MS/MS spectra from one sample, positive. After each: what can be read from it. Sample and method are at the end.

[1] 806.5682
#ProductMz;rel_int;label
124.999;0.058;C2H6O4P+
135.124;0.011;
146.985;0.020;
151.122;0.012;
184.075;1.000;C5H15NO4P+
185.078;0.046;
186.076;0.023;
189.130;0.011;
204.035;0.011;
215.154;0.011;
266.996;0.010;
268.000;0.012;
284.004;0.061;
285.002;0.024;
296.294;0.011;
336.305;0.013;
417.336;0.011;
460.737;0.013;
520.527;0.015;
785.489;0.024;
785.657;0.015;
786.495;0.011;
787.483;0.022;
802.535;0.021;
802.883;0.015;
803.568;0.049;
803.890;0.011;
806.566;0.206;C46H81NO8P+ (precursor)
Call: C46H81NO8P+; most likely C46H80NO8P as [M+H]+. No structure assigned. Class: Glycerophospholipids. Confidence 0.91. RT = 776 s

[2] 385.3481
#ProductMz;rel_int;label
81.062;0.016;
97.065;0.068;C6H9O+
106.904;0.013;
109.066;0.151;C7H9O+
110.069;0.020;
119.086;0.031;C9H11+
119.121;0.018;
125.132;0.014;C9H17+
145.100;0.023;
161.135;0.013;
163.115;0.034;
163.147;0.024;
173.133;0.017;C13H17+
178.133;0.018;
191.146;0.028;
203.144;0.015;C14H19O+ (C13H26 lost)
217.164;0.017;
261.248;0.018;
301.289;0.024;C22H37+ (C5H8O lost)
305.708;0.023;
315.305;0.026;C23H39+ (C4H6O lost)
325.291;0.027;C24H37+ (C3H8O lost)
331.320;0.014;
353.214;0.017;
367.339;0.049;C27H43+ (H2O lost)
383.280;0.034;
383.336;0.025;
385.347;1.000;C27H45O+ (precursor)
Call: Ion formula C27H45O+; adduct and structure open. Class: Steroids and steroid derivatives. Confidence 0.99. RT = 779 s

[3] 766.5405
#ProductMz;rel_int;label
87.102;0.083;
91.062;0.077;
135.122;0.066;
173.019;0.089;
181.106;0.066;
184.074;0.209;C5H15NO4P+
185.086;0.062;
203.184;0.075;
269.233;0.075;
279.279;0.064;
330.286;0.147;
339.290;0.279;C21H39O3+
340.295;0.114;
462.288;0.081;
503.432;0.070;
621.492;0.085;
623.503;0.143;
625.523;1.000;C41H69O4+ (C2H8NO4P lost)
626.527;0.557;C37H73NO4P+ (C6H4O4 lost)
627.506;0.110;C40H67O5+ (C3H10NO3P lost)
627.538;0.128;C41H71O4+ (C2H6NO4P lost)
629.485;0.083;
727.465;0.224;
762.620;0.070;
763.524;0.070;
763.582;0.130;
764.531;0.149;
766.540;0.690;C43H77NO8P+ (precursor)
Call: Ion formula C43H77NO8P+; adduct and structure open. Class: Glycerophospholipids. Confidence 0.98. RT = 796 s

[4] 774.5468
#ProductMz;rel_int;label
95.085;0.078;C7H11+
109.104;0.054;
119.084;0.100;
158.110;0.053;
163.154;0.081;
184.074;0.158;C5H15NO4P+
279.271;0.060;C19H35O+
292.304;0.106;C20H38N+
385.190;0.088;
385.278;0.815;C25H37O3+
386.279;0.213;
390.082;0.059;
390.282;0.434;C27H36NO+
391.279;0.204;
508.296;0.070;
547.463;0.055;
633.527;0.381;C43H69O3+ (C2H8NO4P lost)
634.557;0.072;C43H72NO2+ (C2H5O5P lost)
727.482;0.100;
728.490;0.079;
770.497;0.063;
770.533;0.072;
770.571;0.054;
771.528;0.227;
771.606;0.076;
772.505;0.058;
772.572;0.055;
774.547;1.000;C45H77NO7P+ (precursor)
Call: Ion formula C45H77NO7P+; adduct and structure open. Class: Glycerophospholipids. Confidence 0.98. RT = 801 s

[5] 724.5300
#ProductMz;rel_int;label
90.058;0.090;
129.057;0.162;
129.070;0.160;C10H9+
145.101;0.086;C11H13+
171.120;0.090;
184.077;0.183;C12H10NO+
193.136;0.090;
203.181;0.127;C15H23+
233.171;0.115;
279.271;0.138;C19H35O+
361.277;1.000;C23H37O3+
364.266;0.384;C25H34NO+
438.296;0.103;C21H45NO6P+
484.288;0.099;C25H43NO6P+
525.352;0.090;
542.491;0.119;
543.487;0.121;
543.526;0.084;
583.393;0.094;
583.507;0.236;
584.505;0.121;C38H66NO3+ (C3H9O4P lost)
653.512;0.164;
654.512;0.152;
666.491;0.103;C38H69NO6P+ (C3H6O lost)
721.601;0.105;
722.487;0.086;
722.540;0.090;
724.527;0.988;C41H75NO7P+ (precursor)
Call: Ion formula C41H75NO7P+; adduct and structure open. Class: Glycerophospholipids. Confidence 0.98. RT = 823 s

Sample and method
Sample origin: Mus musculus
MS platform: maXis
Study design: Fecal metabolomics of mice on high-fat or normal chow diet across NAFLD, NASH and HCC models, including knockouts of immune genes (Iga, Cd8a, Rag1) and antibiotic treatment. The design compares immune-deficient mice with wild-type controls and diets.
Time: 11 months
Health: obese, CD8KO
Method: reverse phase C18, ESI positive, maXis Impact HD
Material: feces
Genotype: Cd8a knockout
Strain: C57Bl/6
Antibiotics: none
Treatment: high-fat diet
Extract: ethanol-water (9:1)
Project: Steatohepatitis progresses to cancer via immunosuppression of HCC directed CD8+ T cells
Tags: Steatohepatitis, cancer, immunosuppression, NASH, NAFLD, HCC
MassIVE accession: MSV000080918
